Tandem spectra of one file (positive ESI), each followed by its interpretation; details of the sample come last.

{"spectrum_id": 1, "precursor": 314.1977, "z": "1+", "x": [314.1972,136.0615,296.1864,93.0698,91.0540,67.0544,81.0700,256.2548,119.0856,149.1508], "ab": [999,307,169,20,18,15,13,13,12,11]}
C17H24N5O+; most likely C17H23N5O as [M+H]+. No structure assigned. Eluted at 4.0 min.
Ranked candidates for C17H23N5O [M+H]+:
CC(Nc1ncc(C#N)c(N)n1)C12CC3CC(CC(O)(C3)C1)C2: 0.22
CC1CCC(Nc2nc(NC34CC(C3)C4)ncc2C#N)CC1O: 0.04
something else: 0.74
Peak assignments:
314.1972 C17H24N5O+ (precursor)
296.1864 C17H22N5+ loss of H2O
136.0615 C5H6N5+
93.0698 C7H9+
91.0540 C7H7+
81.0700 C6H9+
67.0544 C5H7+

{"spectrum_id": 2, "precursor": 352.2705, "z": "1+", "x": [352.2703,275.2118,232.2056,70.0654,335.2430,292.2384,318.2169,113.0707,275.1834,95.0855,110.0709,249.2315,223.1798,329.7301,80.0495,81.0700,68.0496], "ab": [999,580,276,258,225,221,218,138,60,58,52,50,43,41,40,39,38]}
Ion formula probably C18H34N5O2+. Eluted at 4.4 min.
Peak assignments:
352.2703 C18H34N5O2+ (precursor)
335.2430 C18H31N4O2+ loss of NH3
292.2384 C17H30N3O+ loss of CH4N2O
275.2118 C17H27N2O+ loss of CH7N3O
249.2315 C16H29N2+
232.2056 C16H26N+
223.1798 C13H23N2O+
113.0707 C5H9N2O+
110.0709 C5H8N3+
95.0855 C7H11+
81.0700 C6H9+
80.0495 C5H6N+
70.0654 C4H8N+
68.0496 C4H6N+

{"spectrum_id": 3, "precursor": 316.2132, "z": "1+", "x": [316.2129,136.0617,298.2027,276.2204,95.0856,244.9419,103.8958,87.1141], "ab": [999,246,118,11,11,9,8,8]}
Best formula C17H25N5O as [M+H]+; not identified further. Eluted at 4.4 min.
Peak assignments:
316.2129 C17H26N5O+ (precursor)
298.2027 C17H24N5+ loss of H2O
136.0617 C5H6N5+
95.0856 C7H11+

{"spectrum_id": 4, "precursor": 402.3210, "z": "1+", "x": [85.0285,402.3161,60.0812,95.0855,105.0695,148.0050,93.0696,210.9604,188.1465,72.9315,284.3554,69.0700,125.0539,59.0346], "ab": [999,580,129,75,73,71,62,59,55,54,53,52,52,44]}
CAR 15:0;O, C22H43NO5, [M+H]+; acylcarnitine by its class-specific fragments. Eluted at 4.9 min.
Peak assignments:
105.0695 C8H9+
95.0855 C7H11+
93.0696 C7H9+
85.0285 C4H5O2+
69.0700 C5H9+
60.0812 C3H10N+

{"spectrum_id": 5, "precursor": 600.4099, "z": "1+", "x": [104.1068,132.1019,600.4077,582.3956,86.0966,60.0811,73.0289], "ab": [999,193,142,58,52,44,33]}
Formula only (level 4): C32H57NO9, [M+H]+. Eluted at 4.9 min.
Peak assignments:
600.4077 C32H58NO9+ (precursor)
132.1019 C6H14NO2+
104.1068 C5H14NO+
86.0966 C5H12N+
60.0811 C3H10N+

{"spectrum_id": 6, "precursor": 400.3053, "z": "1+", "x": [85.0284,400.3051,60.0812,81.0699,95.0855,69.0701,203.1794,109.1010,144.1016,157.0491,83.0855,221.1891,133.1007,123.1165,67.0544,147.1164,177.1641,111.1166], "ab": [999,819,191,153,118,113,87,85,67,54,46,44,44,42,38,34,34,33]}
[M+H]+ of CAR 15:1;O, C22H41NO5 (rule-based lipid annotation). Eluted at 5.0 min.
Peak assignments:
400.3051 C22H42NO5+ (precursor)
221.1891 C15H25O+
203.1794 C15H23+
157.0491 C7H9O4+
144.1016 C7H14NO2+
133.1007 C10H13+
123.1165 C9H15+
109.1010 C8H13+
95.0855 C7H11+
85.0284 C4H5O2+
83.0855 C6H11+
81.0699 C6H9+
69.0701 C5H9+
60.0812 C3H10N+

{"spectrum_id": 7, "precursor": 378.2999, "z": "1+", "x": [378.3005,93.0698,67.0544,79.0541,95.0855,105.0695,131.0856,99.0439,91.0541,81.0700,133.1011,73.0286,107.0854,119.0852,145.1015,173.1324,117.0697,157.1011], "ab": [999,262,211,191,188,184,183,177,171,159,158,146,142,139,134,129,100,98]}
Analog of rosiptor (C=C1CCC2C(CN)C(C3(C)CCC(O)CC3CO)CCC12C); mass difference +56.0262, +C3H4O. (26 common, 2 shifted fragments) So [M+H]+ of C23H39NO3. The link is tentative. Eluted at 5.1 min.
Peak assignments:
378.3005 C23H40NO3+ (precursor)
173.1324 C13H17+
157.1011 C12H13+
145.1015 C11H13+
133.1011 C10H13+
131.0856 C10H11+
119.0852 C9H11+
117.0697 C9H9+
107.0854 C8H11+
105.0695 C8H9+
99.0439 C5H7O2+
95.0855 C7H11+
93.0698 C7H9+
91.0541 C7H7+
81.0700 C6H9+
79.0541 C6H7+
67.0544 C5H7+

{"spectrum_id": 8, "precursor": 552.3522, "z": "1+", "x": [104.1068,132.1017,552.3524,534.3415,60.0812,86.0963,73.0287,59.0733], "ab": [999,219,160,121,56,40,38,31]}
Formula only (level 4): ion C30H50NO8+; adduct uncertain. Eluted at 5.2 min.
Peak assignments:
552.3524 C30H50NO8+ (precursor)
534.3415 C30H48NO7+ loss of H2O
132.1017 C6H14NO2+
104.1068 C5H14NO+
60.0812 C3H10N+

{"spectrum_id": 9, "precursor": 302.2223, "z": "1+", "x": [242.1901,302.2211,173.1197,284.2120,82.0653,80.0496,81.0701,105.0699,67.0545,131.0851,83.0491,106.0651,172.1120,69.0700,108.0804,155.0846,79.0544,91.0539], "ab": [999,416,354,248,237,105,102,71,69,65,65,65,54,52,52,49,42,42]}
C18H28N3O+; most likely C18H27N3O as [M+H]+. No structure assigned. Eluted at 5.2 min.
Peak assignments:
302.2211 C18H28N3O+ (precursor)
284.2120 C18H26N3+ loss of H2O
242.1901 C17H24N+ loss of CH4N2O
173.1197 C12H15N+•
172.1120 C12H14N+
155.0846 C12H11+
131.0851 C10H11+
108.0804 C7H10N+
106.0651 C7H8N+
105.0699 C8H9+
91.0539 C7H7+
83.0491 C5H7O+
82.0653 C5H8N+
81.0701 C6H9+
80.0496 C5H6N+
79.0544 C6H7+
69.0700 C5H9+
67.0545 C5H7+

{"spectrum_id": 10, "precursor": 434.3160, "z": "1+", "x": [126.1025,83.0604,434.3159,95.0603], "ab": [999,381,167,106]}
Formula C28H39N3O ([M+H]+), rings plus double bonds: 11. No structure assigned. Eluted at 5.5 min.
Peak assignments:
434.3159 C28H40N3O+ (precursor)
126.1025 C6H12N3+
95.0603 C5H7N2+
83.0604 C4H7N2+

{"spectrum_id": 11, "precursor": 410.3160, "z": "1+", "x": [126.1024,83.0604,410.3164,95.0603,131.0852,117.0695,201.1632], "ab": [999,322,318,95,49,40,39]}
Level 3: related to *NCCc1ncc[nH]1 with * = one 20:5 acyl chain, with +CH2 (+14.0157 Da). (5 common, 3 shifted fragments) Likely C26H39N3O, observed as [M+H]+. Treat the relationship as a lead only. Eluted at 5.5 min.
Peak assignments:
410.3164 C26H40N3O+ (precursor)
131.0852 C10H11+
126.1024 C6H12N3+
117.0695 C9H9+
95.0603 C5H7N2+
83.0604 C4H7N2+

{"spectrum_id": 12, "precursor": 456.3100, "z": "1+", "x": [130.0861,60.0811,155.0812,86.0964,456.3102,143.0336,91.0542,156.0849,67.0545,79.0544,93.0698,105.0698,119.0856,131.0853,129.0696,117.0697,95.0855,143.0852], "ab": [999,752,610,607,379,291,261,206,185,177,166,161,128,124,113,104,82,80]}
The ion is C28H42NO4+. Eluted at 5.5 min.
Peak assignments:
456.3102 C28H42NO4+ (precursor)
143.0852 C11H11+
143.0336 C6H7O4+
131.0853 C10H11+
130.0861 C6H12NO2+
129.0696 C10H9+
119.0856 C9H11+
117.0697 C9H9+
105.0698 C8H9+
95.0855 C7H11+
93.0698 C7H9+
91.0542 C7H7+
86.0964 C5H12N+
79.0544 C6H7+
67.0545 C5H7+
60.0811 C3H10N+

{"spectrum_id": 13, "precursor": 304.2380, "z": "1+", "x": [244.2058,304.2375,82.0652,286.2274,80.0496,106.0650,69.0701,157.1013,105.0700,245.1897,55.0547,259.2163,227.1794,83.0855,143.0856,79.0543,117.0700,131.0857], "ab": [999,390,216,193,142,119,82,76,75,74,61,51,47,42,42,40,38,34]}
C18H30N3O+; most likely C18H29N3O as [M+H]+. No structure assigned. Eluted at 5.7 min.
Peak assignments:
304.2375 C18H30N3O+ (precursor)
286.2274 C18H28N3+ loss of H2O
259.2163 C17H27N2+ loss of CH3NO
245.1897 C17H25O+ loss of CH5N3
244.2058 C17H26N+ loss of CH4N2O
227.1794 C17H23+ loss of CH7N3O
157.1013 C12H13+
143.0856 C11H11+
106.0650 C7H8N+
105.0700 C8H9+
83.0855 C6H11+
82.0652 C5H8N+
80.0496 C5H6N+
69.0701 C5H9+
55.0547 C4H7+

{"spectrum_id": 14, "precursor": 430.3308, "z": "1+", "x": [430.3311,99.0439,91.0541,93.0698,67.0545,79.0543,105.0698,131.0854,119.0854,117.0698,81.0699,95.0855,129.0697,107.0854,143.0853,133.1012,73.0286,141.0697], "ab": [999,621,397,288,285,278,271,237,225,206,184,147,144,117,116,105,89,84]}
The ion is C27H44NO3+. Eluted at 5.7 min.
Peak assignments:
430.3311 C27H44NO3+ (precursor)
143.0853 C11H11+
141.0697 C11H9+
133.1012 C10H13+
131.0854 C10H11+
129.0697 C10H9+
119.0854 C9H11+
117.0698 C9H9+
107.0854 C8H11+
105.0698 C8H9+
99.0439 C5H7O2+
95.0855 C7H11+
93.0698 C7H9+
91.0541 C7H7+
81.0699 C6H9+
79.0543 C6H7+
73.0286 C3H5O2+
67.0545 C5H7+

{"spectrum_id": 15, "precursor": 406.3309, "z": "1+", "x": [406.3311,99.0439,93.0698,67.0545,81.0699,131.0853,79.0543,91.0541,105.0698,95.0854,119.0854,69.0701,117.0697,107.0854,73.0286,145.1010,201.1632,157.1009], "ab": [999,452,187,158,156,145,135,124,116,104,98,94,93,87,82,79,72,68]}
Ion formula probably C25H44NO3+. Eluted at 5.7 min.
Peak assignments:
406.3311 C25H44NO3+ (precursor)
201.1632 C15H21+
157.1009 C12H13+
145.1010 C11H13+
131.0853 C10H11+
119.0854 C9H11+
117.0697 C9H9+
107.0854 C8H11+
105.0698 C8H9+
99.0439 C5H7O2+
95.0854 C7H11+
93.0698 C7H9+
91.0541 C7H7+
81.0699 C6H9+
79.0543 C6H7+
73.0286 C3H5O2+
69.0701 C5H9+
67.0545 C5H7+

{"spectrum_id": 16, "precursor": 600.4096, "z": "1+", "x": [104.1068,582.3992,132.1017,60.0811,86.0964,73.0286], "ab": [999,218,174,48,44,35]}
Level 4: C32H57NO9 | [M+H]+. Eluted at 5.7 min.
Peak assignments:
582.3992 C32H56NO8+ loss of H2O
132.1017 C6H14NO2+
104.1068 C5H14NO+
86.0964 C5H12N+
60.0811 C3H10N+

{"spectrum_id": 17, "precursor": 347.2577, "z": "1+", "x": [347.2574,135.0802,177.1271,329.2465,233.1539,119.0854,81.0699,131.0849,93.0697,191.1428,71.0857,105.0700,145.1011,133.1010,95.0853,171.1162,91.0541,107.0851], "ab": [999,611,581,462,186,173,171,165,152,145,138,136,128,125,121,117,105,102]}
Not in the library, but it fragments like 8-[3-oxo-2-[(E)-pent-2-enyl]cyclopenten-1-yl]octanoic acid (CCC=CCC1=C(CCCCCCCC(=O)O)CCC1=O) offset by +54.0470 = +C4H6. 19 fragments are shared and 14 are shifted. That gives C22H34O3 ([M+H]+). The formula is firmer than the structure. Eluted at 5.8 min.
Peak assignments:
347.2574 C22H35O3+ (precursor)
329.2465 C22H33O2+ loss of H2O
233.1539 C15H21O2+
191.1428 C13H19O+
177.1271 C12H17O+
171.1162 C13H15+
145.1011 C11H13+
135.0802 C9H11O+
133.1010 C10H13+
131.0849 C10H11+
119.0854 C9H11+
107.0851 C8H11+
105.0700 C8H9+
95.0853 C7H11+
93.0697 C7H9+
91.0541 C7H7+
81.0699 C6H9+

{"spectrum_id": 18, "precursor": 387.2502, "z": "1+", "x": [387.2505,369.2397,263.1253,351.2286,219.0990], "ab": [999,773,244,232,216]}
The ion is C22H36NaO4+. Eluted at 5.8 min.
Ranked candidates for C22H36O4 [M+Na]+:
Ciprostene (calcium salt), CCCCCC(O)C=CC1C(O)CC2(C)CC(=CCCCC(=O)O)CC12: 0.14
something else: 0.86
Peak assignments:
387.2505 C22H36NaO4+ (precursor)
369.2397 C22H34NaO3+ loss of H2O
263.1253 C13H20NaO4+
219.0990 C11H16NaO3+

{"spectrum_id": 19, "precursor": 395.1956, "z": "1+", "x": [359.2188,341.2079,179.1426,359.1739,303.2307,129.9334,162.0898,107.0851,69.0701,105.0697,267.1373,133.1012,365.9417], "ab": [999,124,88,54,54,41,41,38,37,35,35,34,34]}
C20H33ClNaO4+; most likely C20H33ClO4 as [M+Na]+. No structure assigned. Eluted at 5.8 min.
Peak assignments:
359.2188 C20H32NaO4+ loss of HCl
303.2307 C20H31O2+ loss of H2ClNaO2
179.1426 C12H19O+

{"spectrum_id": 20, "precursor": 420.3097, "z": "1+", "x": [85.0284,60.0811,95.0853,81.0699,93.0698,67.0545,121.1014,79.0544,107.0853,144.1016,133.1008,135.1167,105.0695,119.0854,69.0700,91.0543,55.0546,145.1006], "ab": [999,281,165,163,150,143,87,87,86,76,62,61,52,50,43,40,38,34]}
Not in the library, but it fragments like CAR 20:4 offset by -28.0313 = -C2H4. (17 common, 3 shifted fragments) So [M+H]+ of C25H41NO4. Likely change: C2H4 fewer (chain two carbons shorter). The link is tentative. Eluted at 5.9 min.
Peak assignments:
145.1006 C11H13+
144.1016 C7H14NO2+
135.1167 C10H15+
121.1014 C9H13+
119.0854 C9H11+
107.0853 C8H11+
105.0695 C8H9+
95.0853 C7H11+
93.0698 C7H9+
91.0543 C7H7+
85.0284 C4H5O2+
81.0699 C6H9+
79.0544 C6H7+
69.0700 C5H9+
67.0545 C5H7+
60.0811 C3H10N+
55.0546 C4H7+

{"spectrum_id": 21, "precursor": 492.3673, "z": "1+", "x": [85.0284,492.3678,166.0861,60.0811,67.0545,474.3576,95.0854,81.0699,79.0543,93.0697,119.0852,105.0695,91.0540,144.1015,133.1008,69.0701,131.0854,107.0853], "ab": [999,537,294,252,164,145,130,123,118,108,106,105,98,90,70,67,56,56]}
CAR 22:4;O, C29H49NO5, [M+H]+; acylcarnitine by its class-specific fragments. Only the carbons, unsaturation and extra oxygens of the chain are known. Eluted at 5.9 min.
Peak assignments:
492.3678 C29H50NO5+ (precursor)
474.3576 C29H48NO4+ loss of H2O
166.0861 C9H12NO2+
144.1015 C7H14NO2+
133.1008 C10H13+
131.0854 C10H11+
119.0852 C9H11+
107.0853 C8H11+
105.0695 C8H9+
95.0854 C7H11+
93.0697 C7H9+
91.0540 C7H7+
85.0284 C4H5O2+
81.0699 C6H9+
79.0543 C6H7+
69.0701 C5H9+
67.0545 C5H7+
60.0811 C3H10N+

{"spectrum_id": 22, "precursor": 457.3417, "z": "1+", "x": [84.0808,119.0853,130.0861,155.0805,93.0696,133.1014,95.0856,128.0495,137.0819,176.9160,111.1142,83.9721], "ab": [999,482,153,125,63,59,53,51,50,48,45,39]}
Tentative: FA 22:6 amide of lysine (C28H44N2O3, [M+H]+). Double-bond position and branching are not determined. Class: N-acyl amide. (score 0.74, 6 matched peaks). Eluted at 6.1 min.
Peak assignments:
133.1014 C10H13+
130.0861 C6H12NO2+
119.0853 C9H11+
95.0856 C7H11+
93.0696 C7H9+
84.0808 C5H10N+

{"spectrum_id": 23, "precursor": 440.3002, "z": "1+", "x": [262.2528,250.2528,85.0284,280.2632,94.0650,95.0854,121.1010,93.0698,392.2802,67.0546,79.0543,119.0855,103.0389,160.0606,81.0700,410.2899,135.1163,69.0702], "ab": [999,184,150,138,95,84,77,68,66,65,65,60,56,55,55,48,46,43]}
Ion formula probably C24H42NO6+. Eluted at 6.1 min.
Peak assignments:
410.2899 C23H40NO5+ loss of CH2O
392.2802 C23H38NO4+ loss of CH4O2
280.2632 C18H34NO+
262.2528 C18H32N+
250.2528 C17H32N+
160.0606 C6H10NO4+
135.1163 C10H15+
121.1010 C9H13+
119.0855 C9H11+
103.0389 C4H7O3+
95.0854 C7H11+
94.0650 C6H8N+
93.0698 C7H9+
85.0284 C4H5O2+
81.0700 C6H9+
79.0543 C6H7+
69.0702 C5H9+
67.0546 C5H7+

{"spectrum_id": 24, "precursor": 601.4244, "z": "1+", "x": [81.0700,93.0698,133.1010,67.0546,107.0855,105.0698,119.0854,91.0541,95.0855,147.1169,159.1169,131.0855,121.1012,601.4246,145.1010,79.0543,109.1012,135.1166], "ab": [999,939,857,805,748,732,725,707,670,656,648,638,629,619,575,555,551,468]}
The ion is C40H57O4+. Eluted at 6.2 min.
Peak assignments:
601.4246 C40H57O4+ (precursor)
159.1169 C12H15+
147.1169 C11H15+
145.1010 C11H13+
135.1166 C10H15+
133.1010 C10H13+
131.0855 C10H11+
121.1012 C9H13+
119.0854 C9H11+
109.1012 C8H13+
107.0855 C8H11+
105.0698 C8H9+
95.0855 C7H11+
93.0698 C7H9+
91.0541 C7H7+
81.0700 C6H9+
79.0543 C6H7+
67.0546 C5H7+

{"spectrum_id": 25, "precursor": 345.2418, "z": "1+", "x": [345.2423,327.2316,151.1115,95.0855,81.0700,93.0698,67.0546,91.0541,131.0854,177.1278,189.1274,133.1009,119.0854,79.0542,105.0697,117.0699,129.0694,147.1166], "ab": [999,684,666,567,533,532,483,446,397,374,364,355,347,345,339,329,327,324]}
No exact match. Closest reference: FA 20:4;O ([M+H-H2O]+ 303.2319), shifted by +42.0106 (+C2H2O). 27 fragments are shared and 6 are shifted. That gives C22H33O3+. The scaffold is a hypothesis. Eluted at 6.3 min.
Peak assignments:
345.2423 C22H33O3+ (precursor)
327.2316 C22H31O2+ loss of H2O
189.1274 C13H17O+
177.1278 C12H17O+
151.1115 C10H15O+
147.1166 C11H15+
133.1009 C10H13+
131.0854 C10H11+
129.0694 C10H9+
119.0854 C9H11+
117.0699 C9H9+
105.0697 C8H9+
95.0855 C7H11+
93.0698 C7H9+
91.0541 C7H7+
81.0700 C6H9+
79.0542 C6H7+
67.0546 C5H7+

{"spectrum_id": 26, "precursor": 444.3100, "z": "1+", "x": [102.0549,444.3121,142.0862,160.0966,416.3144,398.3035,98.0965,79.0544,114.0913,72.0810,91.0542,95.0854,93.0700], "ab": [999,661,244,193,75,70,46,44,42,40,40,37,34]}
The ion is C27H42NO4+. Eluted at 6.3 min.
Peak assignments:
444.3121 C27H42NO4+ (precursor)
416.3144 C26H42NO3+ loss of CO
160.0966 C7H14NO3+
142.0862 C7H12NO2+
114.0913 C6H12NO+
102.0549 C4H8NO2+
98.0965 C6H12N+
79.0544 C6H7+
72.0810 C4H10N+

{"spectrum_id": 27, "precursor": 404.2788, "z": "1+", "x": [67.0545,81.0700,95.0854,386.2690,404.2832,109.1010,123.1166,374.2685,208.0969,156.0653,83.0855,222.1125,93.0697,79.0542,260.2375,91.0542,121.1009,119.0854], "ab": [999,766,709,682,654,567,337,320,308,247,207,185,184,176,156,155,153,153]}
No confident match or formula. Eluted at 6.3 min.

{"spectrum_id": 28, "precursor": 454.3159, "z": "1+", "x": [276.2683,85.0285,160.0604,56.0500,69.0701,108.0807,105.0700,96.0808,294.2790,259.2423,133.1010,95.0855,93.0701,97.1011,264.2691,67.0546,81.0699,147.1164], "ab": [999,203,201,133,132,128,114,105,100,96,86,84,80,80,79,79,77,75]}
Ion formula probably C25H44NO6+. Eluted at 6.3 min.
Peak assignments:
294.2790 C19H36NO+
276.2683 C19H34N+
264.2691 C18H34N+
259.2423 C19H31+
160.0604 C6H10NO4+
147.1164 C11H15+
133.1010 C10H13+
108.0807 C7H10N+
105.0700 C8H9+
97.1011 C7H13+
96.0808 C6H10N+
95.0855 C7H11+
93.0701 C7H9+
85.0285 C4H5O2+
81.0699 C6H9+
69.0701 C5H9+
67.0546 C5H7+
56.0500 C3H6N+

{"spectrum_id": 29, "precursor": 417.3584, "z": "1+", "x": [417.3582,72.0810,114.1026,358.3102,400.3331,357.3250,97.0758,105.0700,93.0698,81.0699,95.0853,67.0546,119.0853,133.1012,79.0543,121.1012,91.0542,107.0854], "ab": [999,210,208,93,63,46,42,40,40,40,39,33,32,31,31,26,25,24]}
C25H45N4O+; most likely C25H44N4O as [M+H]+. No structure assigned. Eluted at 6.4 min.
Peak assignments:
417.3582 C25H45N4O+ (precursor)
400.3331 C25H42N3O+ loss of NH3
358.3102 C24H40NO+ loss of CH5N3
133.1012 C10H13+
121.1012 C9H13+
119.0853 C9H11+
114.1026 C5H12N3+
107.0854 C8H11+
105.0700 C8H9+
97.0758 C5H9N2+
95.0853 C7H11+
93.0698 C7H9+
91.0542 C7H7+
81.0699 C6H9+
79.0543 C6H7+
72.0810 C4H10N+
67.0546 C5H7+

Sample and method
Source given for the study: environmental samples
MS platform: Q Exactive
Study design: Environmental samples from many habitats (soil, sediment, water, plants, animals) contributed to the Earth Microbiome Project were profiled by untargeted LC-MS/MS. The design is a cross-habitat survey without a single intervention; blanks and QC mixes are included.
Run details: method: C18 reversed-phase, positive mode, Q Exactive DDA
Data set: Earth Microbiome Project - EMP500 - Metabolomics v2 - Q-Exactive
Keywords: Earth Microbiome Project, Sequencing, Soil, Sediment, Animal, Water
